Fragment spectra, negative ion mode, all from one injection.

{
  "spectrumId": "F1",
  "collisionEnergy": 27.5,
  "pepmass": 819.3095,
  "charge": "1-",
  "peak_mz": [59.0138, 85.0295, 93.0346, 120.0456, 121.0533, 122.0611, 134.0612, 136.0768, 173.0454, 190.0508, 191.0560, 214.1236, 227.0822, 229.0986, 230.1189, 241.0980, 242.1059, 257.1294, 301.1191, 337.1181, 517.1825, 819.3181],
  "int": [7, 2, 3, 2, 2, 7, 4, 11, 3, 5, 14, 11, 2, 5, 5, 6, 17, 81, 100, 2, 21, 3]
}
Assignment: Main product ions: 301.1191 C16H17N2O4-, 257.1294 C15H17N2O2-. The ion is C41H47N4O14-.

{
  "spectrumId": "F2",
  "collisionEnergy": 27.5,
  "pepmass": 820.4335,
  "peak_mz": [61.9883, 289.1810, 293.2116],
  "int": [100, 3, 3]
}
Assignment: No confident match or formula.

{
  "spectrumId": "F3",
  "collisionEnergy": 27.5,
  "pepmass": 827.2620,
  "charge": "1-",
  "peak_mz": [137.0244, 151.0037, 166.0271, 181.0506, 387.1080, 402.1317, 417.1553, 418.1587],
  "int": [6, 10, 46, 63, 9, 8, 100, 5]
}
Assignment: C37H47O21-; most likely C37H48O21 as [M-H]-. No structure assigned.
Ranked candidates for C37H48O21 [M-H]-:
COc1cc(C2OCC3C(c4cc(OC)c(OC5OC(COC(=O)CC(=O)O)C(O)C(O)C5O)c(OC)c4)OCC23)cc(OC)c1OC1OC(CO)C(O)C(O)C1O (in silico): 0.15
something else: 0.85

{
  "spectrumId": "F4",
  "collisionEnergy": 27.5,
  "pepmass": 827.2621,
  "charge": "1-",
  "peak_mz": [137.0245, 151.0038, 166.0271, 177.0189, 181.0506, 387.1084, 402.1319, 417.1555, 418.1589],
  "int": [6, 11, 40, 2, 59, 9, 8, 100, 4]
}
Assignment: C37H47O21-; most likely C37H48O21 as [M-H]-. No structure assigned. Likely class: Lignan glycosides.
Ranked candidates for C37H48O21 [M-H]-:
COc1cc(C2OCC3C(c4cc(OC)c(OC5OC(COC(=O)CC(=O)O)C(O)C(O)C5O)c(OC)c4)OCC23)cc(OC)c1OC1OC(CO)C(O)C(O)C1O (in silico): 0.15
something else: 0.85

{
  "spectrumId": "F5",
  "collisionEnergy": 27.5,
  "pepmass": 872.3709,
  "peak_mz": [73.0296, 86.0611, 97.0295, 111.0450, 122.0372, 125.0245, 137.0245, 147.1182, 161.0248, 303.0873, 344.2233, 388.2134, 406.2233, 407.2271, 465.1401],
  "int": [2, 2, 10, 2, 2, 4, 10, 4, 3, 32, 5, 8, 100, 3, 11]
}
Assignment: No confident match or formula.

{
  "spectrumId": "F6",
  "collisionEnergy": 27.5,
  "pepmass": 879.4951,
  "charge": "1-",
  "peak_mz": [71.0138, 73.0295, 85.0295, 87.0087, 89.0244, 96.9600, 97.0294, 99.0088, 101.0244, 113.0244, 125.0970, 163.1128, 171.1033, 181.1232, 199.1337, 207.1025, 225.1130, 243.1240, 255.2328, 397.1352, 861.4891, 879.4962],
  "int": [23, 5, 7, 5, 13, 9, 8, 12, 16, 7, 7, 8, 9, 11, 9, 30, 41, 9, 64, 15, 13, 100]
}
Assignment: C43H75O18-; most likely C43H76O18 as [M-H]-. No structure assigned.

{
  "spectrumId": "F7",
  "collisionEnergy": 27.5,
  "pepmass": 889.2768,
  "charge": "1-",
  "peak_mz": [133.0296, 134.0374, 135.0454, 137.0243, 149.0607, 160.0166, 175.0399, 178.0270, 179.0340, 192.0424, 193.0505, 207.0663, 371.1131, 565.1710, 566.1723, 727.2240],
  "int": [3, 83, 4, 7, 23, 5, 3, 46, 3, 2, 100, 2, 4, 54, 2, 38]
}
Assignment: C42H49O21-; most likely C42H50O21 as [M-H]-. No structure assigned.

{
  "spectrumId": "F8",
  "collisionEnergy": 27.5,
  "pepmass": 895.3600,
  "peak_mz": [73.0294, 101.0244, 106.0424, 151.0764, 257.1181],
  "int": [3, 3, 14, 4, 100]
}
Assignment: Not annotated.

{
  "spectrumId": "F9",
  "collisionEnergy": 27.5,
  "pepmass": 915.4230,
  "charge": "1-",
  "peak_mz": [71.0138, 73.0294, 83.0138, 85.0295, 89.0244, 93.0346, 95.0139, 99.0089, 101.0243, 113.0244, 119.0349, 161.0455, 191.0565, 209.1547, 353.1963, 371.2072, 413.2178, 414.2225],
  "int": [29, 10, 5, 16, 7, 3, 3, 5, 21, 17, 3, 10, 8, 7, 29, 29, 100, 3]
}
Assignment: Assigned ions: 413.2178 C21H33O8-, 371.2072 C19H31O7-, 353.1963 C19H29O6-, 71.0138 C3H3O2-. The ion is C44H67O20-.

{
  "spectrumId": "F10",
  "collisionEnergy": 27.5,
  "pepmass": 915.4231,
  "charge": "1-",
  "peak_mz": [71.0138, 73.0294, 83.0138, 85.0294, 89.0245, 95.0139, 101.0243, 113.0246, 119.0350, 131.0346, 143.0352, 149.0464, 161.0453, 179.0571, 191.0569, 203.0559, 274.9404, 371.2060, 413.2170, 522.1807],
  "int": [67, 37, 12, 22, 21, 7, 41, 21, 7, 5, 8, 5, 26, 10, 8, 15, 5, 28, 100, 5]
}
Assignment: The ion is C44H67O20-.

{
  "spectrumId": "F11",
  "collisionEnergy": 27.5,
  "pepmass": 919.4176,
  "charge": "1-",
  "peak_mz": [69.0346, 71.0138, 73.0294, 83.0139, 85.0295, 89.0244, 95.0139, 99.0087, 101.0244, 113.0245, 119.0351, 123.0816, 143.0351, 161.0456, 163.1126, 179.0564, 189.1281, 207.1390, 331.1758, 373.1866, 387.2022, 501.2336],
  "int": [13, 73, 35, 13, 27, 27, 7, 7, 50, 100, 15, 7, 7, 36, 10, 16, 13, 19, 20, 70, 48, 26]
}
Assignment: C43H67O21-; most likely C42H66O19 as [M+HCOO]-. No structure assigned.

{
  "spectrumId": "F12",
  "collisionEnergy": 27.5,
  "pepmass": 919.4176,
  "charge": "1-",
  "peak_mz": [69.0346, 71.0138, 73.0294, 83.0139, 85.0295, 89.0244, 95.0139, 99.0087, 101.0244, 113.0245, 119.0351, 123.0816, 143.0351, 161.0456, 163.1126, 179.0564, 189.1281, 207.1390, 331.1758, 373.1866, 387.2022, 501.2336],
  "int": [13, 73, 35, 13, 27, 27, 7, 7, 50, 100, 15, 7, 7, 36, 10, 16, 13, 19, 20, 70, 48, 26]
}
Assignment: Fragments: 113.0245 C5H5O3-, 71.0138 C3H3O2-. C43H67O21-; most likely C42H66O19 as [M+HCOO]-. No structure assigned.

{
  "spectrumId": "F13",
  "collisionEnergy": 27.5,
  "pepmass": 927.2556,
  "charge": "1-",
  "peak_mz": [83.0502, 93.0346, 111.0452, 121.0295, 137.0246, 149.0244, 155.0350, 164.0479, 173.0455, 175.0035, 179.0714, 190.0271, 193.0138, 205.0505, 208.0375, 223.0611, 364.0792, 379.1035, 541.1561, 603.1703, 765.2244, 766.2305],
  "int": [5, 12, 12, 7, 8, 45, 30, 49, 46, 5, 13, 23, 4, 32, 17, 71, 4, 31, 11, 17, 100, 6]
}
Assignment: C44H47O22-; most likely C44H48O22 as [M-H]-. No structure assigned.

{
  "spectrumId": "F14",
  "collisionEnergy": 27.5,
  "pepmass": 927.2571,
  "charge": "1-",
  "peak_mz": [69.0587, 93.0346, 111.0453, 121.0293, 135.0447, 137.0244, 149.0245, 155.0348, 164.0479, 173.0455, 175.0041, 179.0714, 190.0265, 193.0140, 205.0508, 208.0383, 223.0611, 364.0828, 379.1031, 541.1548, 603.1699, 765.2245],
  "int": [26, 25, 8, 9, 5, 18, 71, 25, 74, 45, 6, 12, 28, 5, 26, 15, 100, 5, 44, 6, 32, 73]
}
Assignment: Fragment formulas: 765.2245 C35H41O19-, 379.1031 C18H19O9-, 223.0611 C11H11O5-, 205.0508 C11H9O4-, 173.0455 C7H9O5-, 149.0245 C8H5O3-. C44H47O22-; most likely C44H48O22 as [M-H]-. No structure assigned.

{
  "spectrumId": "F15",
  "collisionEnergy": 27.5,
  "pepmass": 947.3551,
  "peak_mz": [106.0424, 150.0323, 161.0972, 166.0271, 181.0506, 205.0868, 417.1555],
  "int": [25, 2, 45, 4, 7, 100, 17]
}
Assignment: Not annotated.

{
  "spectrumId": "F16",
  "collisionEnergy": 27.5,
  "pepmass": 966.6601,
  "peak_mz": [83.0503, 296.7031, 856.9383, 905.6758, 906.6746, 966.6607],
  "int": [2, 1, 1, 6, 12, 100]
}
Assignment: No annotation.

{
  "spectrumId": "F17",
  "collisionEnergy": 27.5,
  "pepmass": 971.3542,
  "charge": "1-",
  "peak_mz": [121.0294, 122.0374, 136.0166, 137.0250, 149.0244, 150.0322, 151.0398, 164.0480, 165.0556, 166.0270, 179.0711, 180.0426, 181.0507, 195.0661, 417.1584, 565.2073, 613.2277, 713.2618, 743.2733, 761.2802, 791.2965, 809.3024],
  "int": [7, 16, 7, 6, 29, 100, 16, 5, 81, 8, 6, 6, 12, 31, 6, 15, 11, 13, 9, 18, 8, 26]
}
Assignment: C48H59O21-; most likely C48H60O21 as [M-H]-. No structure assigned.

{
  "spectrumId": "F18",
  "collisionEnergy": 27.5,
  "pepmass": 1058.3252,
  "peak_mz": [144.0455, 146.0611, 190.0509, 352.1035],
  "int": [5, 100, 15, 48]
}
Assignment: No annotation.

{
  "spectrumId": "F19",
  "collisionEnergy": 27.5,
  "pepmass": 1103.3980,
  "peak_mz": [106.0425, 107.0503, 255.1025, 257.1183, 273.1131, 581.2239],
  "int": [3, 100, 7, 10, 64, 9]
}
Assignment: No confident match or formula.

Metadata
Species named by the depositors: Stemona japonica
Acquired on: Q Exactive
Dataset: Reference metabolome of Stemona japonica, several tissues, redundant spectra removed
